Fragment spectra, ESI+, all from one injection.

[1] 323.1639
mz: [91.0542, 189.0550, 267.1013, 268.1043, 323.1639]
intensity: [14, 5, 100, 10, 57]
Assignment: The ion is C21H23O3+. Retention 817 s.
Peaks: 323.1639 C21H23O3+ (precursor); 267.1013 C17H15O3+ loss of C4H8; 189.0550 C11H9O3+; 91.0542 C7H7+

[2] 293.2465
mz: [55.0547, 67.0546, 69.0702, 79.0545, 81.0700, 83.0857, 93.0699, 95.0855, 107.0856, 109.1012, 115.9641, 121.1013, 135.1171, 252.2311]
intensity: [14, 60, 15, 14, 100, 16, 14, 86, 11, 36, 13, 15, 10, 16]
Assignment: The ion is C19H33O2+. Class: Fatty Acyls. Retention 791 s.
Peaks: 135.1171 C10H15+; 121.1013 C9H13+; 109.1012 C8H13+; 107.0856 C8H11+; 95.0855 C7H11+; 93.0699 C7H9+; 83.0857 C6H11+; 81.0700 C6H9+; 79.0545 C6H7+; 69.0702 C5H9+; 67.0546 C5H7+; 55.0547 C4H7+

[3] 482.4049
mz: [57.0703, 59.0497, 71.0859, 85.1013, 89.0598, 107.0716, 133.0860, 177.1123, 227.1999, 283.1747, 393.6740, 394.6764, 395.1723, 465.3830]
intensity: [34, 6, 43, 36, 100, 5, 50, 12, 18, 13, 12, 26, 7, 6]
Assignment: C25H56NO7+; most likely C25H52O7 as [M+NH4]+. No structure assigned. Class: Organooxygen compounds. Retention 806 s.
Peaks: 283.1747 C12H27O7+; 227.1999 C14H27O2+; 85.1013 C6H13+; 71.0859 C5H11+; 59.0497 C3H7O+; 57.0703 C4H9+
Candidates for C25H52O7 [M+NH4]+, with the chance of each: CCCCCCCCCCCCCOCCOCCOCCOCCOCCOCCO: 30%; CC(C)CCCCCCCCCCOCCOCCOCCOCCOCCOCCO: 11%; something else: 59%

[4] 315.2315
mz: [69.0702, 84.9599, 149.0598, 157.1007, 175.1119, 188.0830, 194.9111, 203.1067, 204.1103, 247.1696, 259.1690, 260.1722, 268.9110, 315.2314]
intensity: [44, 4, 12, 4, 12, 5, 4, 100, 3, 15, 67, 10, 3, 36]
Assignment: The ion is C21H31O2+. Retention 805 s.
Peaks: 315.2314 C21H31O2+ (precursor); 259.1690 C17H23O2+ loss of C4H8; 247.1696 C16H23O2+ loss of C5H8; 203.1067 C13H15O2+; 175.1119 C12H15O+; 149.0598 C9H9O2+; 69.0702 C5H9+
Candidates for C21H30O2 [M+H]+, with the chance of each: CCCCCc1cc(O)c2c(c1)OC(C)(C)C1=C2CC(C)CC1: 4%; 2,4,6-tris(3-methylbut-2-enyl)benzene-1,3-diol, CC(C)=CCc1cc(CC=C(C)C)c(O)c(CC=C(C)C)c1O: 4%; 2,3,5-tris(3-methylbut-2-enyl)benzene-1,4-diol, CC(C)=CCc1cc(O)c(CC=C(C)C)c(CC=C(C)C)c1O: 4%; something else: 88%

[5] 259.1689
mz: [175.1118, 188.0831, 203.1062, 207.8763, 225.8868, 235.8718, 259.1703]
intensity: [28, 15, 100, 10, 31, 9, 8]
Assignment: The ion is C17H23O2+. Retention 803 s.
Peaks: 259.1703 C17H23O2+ (precursor); 203.1062 C13H15O2+ loss of C4H8; 188.0831 C12H12O2+•; 175.1118 C12H15O+ loss of C5H8O

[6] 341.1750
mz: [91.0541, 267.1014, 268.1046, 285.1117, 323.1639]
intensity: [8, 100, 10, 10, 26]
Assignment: 2-hydroxy-4-methoxy-3-(3-methylbut-2-enyl)-6-(2-phenylethyl)benzoic acid, C21H24O4, [M+H]+, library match (level 2). SMILES C(Cc1c(OC)cc(CCc2ccccc2)c(C(=O)O)c1O)=C(C)C. Class: Phenylpropanoids and polyketides > Stilbenes. Retention 817 s.
Peaks: 323.1639 C21H23O3+ loss of H2O; 285.1117 C17H17O4+ (piece *Cc1c(OC)cc(CCc2ccccc2)c(C(=O)O)c1O); 267.1014 C17H15O3+ loss of C4H10O; 91.0541 C7H7+ benzyl/tropylium

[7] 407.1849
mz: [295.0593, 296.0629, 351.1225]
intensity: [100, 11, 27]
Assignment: C25H27O5+; most likely C25H26O5 as [M+H]+. No structure assigned. Class: Isoflavonoids. Retention 800 s.
Peaks: 351.1225 C21H19O5+ loss of C4H8; 295.0593 C17H11O5+

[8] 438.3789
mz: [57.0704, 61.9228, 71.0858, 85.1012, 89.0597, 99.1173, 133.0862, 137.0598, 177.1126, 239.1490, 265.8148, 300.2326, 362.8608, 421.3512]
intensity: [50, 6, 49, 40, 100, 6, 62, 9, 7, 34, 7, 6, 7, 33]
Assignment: C23H52NO6+; most likely C23H48O6 as [M+NH4]+. No structure assigned. Class: Organooxygen compounds. Retention 799 s.
Peaks: 421.3512 C23H49O6+ loss of NH3; 239.1490 C10H23O6+; 137.0598 C8H9O2+; 99.1173 C7H15+; 85.1012 C6H13+; 71.0858 C5H11+; 57.0704 C4H9+
Candidates for C23H48O6 [M+NH4]+, with the chance of each: 2-[2-[2-[2-(2-tridecoxyethoxy)ethoxy]ethoxy]ethoxy]ethanol, CCCCCCCCCCCCCOCCOCCOCCOCCOCCO: 30%; something else: 70%

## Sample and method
Acquired on: Q-Exactive plus
Study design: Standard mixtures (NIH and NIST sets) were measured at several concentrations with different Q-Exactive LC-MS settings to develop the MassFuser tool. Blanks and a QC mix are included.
Run details: run type: standard; method: MS1 resolution 17K, TOP8; material: NIH standard mixture; dose: concentration level 2
Study: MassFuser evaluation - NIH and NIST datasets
